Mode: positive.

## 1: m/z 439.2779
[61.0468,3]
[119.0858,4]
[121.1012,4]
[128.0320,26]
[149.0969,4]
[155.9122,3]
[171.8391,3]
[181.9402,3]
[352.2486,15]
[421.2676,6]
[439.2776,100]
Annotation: Likely formula C21H40N2O6 ([M+Na]+, ion C21H40N2NaO6+). Class: Carboxylic acids and derivatives. Elutes at 362 s.
Ranked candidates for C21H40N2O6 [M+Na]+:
  CCCCCCCCCCCCCC(O)CC(=O)NCC(=O)NC(CO)C(=O)O (in silico), p=0.07
  CC(C)CCCCCCCCCCC(O)CC(=O)NCC(=O)NC(CO)C(=O)O (in silico), p=0.05
  something else, p=0.88

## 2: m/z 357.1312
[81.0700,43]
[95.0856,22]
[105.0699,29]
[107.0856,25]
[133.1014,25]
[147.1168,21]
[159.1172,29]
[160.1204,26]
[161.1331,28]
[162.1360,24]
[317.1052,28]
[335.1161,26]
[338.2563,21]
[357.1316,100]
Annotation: The ion is C18H22NaO6+. Another ion of the same compound would help confirm this. Elutes at 258 s.

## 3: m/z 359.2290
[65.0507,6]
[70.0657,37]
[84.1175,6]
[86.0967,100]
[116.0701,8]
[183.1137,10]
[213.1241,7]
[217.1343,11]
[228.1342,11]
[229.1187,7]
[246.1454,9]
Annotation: Likely formula C16H30N4O5 ([M+H]+, ion C16H31N4O5+). Elutes at 159 s.

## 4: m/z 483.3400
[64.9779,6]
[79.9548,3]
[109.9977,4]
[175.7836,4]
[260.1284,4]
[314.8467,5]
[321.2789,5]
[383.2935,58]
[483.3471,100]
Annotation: Not annotated. Elutes at 473 s.

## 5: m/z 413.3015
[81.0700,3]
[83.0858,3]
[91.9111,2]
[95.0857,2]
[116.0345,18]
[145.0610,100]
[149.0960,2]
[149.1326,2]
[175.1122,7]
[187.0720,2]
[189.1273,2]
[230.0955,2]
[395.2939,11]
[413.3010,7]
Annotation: Ion formula probably C22H41N2O5+. Another ion of the same compound would help confirm this. Elutes at 377 s.

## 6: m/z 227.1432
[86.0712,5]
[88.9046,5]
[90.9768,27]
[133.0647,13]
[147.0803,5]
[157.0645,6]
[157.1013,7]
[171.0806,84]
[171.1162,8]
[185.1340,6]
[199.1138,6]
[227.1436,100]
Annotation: Main product ions: 171.1162 C13H15+, 171.0806 C12H11O+, 157.1013 C12H13+, 133.0647 C9H9O+. The ion is C16H19O+. Elutes at 254 s.

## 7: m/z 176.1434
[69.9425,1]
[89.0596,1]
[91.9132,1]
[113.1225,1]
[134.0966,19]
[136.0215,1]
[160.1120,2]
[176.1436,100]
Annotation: The ion is C12H18N+. Elutes at 703 s.

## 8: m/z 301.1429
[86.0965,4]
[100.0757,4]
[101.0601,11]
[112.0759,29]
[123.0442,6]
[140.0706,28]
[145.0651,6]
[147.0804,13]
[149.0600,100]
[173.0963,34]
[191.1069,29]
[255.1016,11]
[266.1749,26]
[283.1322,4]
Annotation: The ion is C18H21O4+. Elutes at 157 s.

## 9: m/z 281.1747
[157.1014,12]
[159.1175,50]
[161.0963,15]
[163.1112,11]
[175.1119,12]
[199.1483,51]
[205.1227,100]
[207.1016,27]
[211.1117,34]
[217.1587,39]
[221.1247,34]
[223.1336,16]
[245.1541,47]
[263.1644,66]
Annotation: Likely formula C16H24O4 ([M+H]+, ion C16H25O4+). Elutes at 170 s.
Ranked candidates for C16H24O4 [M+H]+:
  CC1CCCC=CC2CC(O)CC2C(O)C=CC(=O)O1, p=0.11
  CC1CCC2C(C)C(=O)OC34CC23C1CCC(C)(O)O4, p=0.11
  something else, p=0.78

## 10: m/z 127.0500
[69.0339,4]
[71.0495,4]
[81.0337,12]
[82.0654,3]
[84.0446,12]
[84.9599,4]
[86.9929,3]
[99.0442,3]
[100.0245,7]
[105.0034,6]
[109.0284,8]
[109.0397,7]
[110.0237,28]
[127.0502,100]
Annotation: Likely formula C5H6N2O2 ([M+H]+, ion C5H7N2O2+). Elutes at 25 s.
Ranked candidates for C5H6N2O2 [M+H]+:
  Thymine, Cc1cnc(O)nc1O, p=0.35
  something else, p=0.65

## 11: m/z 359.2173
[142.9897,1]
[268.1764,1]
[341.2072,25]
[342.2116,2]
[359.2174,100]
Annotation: Fragments: 341.2072 C17H29N2O5+, 268.1764 C11H26NO6+. The ion is C17H31N2O6+. Elutes at 338 s.
Ranked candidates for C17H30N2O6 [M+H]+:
  CCC12CN3CC(CC)(CN(C1)C3C(O)C(O)C(O)C(O)CO)C2=O, p=0.08
  CC1NC(CNC(=O)CC2(CC(=O)O)CCCCC2)C(O)C(O)C1O, p=0.05
  CCCC12CN3CC(C)(CN(C1)C3C(O)C(O)C(O)C(O)CO)C2=O, p=0.03
  something else, p=0.84

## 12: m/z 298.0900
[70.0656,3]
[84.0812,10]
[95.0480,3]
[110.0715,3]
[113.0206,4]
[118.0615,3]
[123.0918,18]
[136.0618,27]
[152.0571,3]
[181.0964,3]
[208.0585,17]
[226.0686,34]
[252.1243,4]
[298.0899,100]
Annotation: Assigned ions: 226.0686 C8H13NNaO5+, 208.0585 C8H11NNaO4+. Likely formula C11H17NO7 ([M+Na]+, ion C11H17NNaO7+). Elutes at 28 s.
Ranked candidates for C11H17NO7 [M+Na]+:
  CC(O)=NC1C2OCC(O2)C(O)C1OC(C)C(=O)O, p=0.15
  CC(=O)NC1C2COC(O2)C(O)C1OC(C)C(=O)O, p=0.03
  something else, p=0.82

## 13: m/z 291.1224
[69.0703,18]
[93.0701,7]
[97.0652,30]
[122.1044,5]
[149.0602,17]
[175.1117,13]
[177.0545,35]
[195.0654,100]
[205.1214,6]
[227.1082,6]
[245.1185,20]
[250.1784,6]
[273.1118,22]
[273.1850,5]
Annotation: Likely formula C16H18O5 ([M+H]+, ion C16H19O5+). Elutes at 283 s.

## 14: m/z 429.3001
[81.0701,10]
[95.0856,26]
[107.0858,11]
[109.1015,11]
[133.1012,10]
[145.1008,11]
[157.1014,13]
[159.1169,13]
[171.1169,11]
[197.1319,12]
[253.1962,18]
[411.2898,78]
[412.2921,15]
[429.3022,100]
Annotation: Fragment formulas: 411.2898 C27H39O3+, 95.0856 C7H11+. Level 3: related to the [M+H-2H2O]+ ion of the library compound, CC(CCCC(CO)C(=O)O)C1CCC2C3C(O)CC4CC(O)CCC4(C)C3CC(O)C12C, with -H2 (-2.0157 Da). Ion formula C27H41O4+. The scaffold is a hypothesis. Elutes at 270 s.

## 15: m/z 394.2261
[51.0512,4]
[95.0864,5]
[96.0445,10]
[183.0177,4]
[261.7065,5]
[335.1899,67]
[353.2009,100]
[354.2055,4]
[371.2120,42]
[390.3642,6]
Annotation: Unassigned. Elutes at 340 s.

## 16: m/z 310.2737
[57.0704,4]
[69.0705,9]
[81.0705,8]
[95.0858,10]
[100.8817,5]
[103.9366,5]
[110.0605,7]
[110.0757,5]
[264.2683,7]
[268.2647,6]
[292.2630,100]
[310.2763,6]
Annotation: Assigned ions: 292.2630 C19H34NO+, 95.0858 C7H11+. The ion is C19H36NO2+. Elutes at 421 s.

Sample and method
Species: Rattus norvegicus
Acquired on: Q Exactive
Study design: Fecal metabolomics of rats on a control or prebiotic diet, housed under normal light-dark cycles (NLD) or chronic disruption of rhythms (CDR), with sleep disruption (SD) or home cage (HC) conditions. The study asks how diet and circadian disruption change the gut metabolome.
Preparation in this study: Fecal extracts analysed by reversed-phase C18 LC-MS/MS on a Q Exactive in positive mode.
Treatment: prebiotic diet
Setting: normal light-dark cycle
Material: feces
Data set: ONR Primary - Rat - fecal
